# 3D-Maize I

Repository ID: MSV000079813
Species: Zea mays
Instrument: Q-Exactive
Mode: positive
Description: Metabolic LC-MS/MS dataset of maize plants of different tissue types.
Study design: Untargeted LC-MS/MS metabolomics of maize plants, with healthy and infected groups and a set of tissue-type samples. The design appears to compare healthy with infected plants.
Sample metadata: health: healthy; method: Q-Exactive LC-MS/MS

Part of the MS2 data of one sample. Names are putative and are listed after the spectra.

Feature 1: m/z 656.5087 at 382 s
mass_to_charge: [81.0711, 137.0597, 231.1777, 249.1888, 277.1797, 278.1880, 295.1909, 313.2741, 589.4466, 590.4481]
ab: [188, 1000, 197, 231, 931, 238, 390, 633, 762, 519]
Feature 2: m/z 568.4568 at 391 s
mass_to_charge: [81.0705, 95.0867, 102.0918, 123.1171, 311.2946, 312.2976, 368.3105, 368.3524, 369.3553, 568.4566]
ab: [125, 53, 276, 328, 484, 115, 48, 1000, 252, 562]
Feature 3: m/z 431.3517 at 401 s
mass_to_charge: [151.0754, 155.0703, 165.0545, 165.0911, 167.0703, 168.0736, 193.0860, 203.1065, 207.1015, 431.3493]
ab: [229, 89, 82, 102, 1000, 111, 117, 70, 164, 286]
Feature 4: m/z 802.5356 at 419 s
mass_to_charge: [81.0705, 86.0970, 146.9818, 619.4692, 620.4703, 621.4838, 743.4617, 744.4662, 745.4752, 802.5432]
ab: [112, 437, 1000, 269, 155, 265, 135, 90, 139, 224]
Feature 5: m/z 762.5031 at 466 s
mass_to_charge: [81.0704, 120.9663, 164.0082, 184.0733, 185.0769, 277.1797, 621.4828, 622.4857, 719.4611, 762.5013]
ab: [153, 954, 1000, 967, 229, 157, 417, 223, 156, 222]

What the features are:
1 (656.5087): Fragments: 277.1797 C17H25O3+, 137.0597 C8H9O2+. Likely formula C37H66O8 ([M+NH4]+, ion C37H70NO8+). (p = 0.95)
2 (568.4568): Fragments: 368.3524 C23H46NO2+, 311.2946 C20H39O2+, 123.1171 C9H15+. Likely formula C33H61NO6 ([M+H]+, ion C33H62NO6+). Class: Fatty Acyls. (p = 0.96).
Chance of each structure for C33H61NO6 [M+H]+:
CCCCCCCCCCCCCCCCCC(=O)OCCN1C(C)(C)CC(OC(=O)CCC(=O)O)CC1(C)C (in silico): 0.22
something else: 0.78
3 (431.3517): Fragment formulas: 207.1015 C12H15O3+, 193.0860 C11H13O3+, 167.0703 C9H11O3+, 165.0911 C10H13O2+, 155.0703 C8H11O3+, 151.0754 C9H11O2+. Composition C28H47O3+; not identified further. (p = 0.99)
4 (802.5356): [M+Na]+ of PC 36:5, C44H78NO8P. This ion alone may not settle the call. (p = 0.93)
5 (762.5031): Peaks explained: 622.4857 C40H64NO4+, 164.0082 C2H8NNaO4P+. Composition C41H74NNaO8P+; not identified further. (p = 0.94)
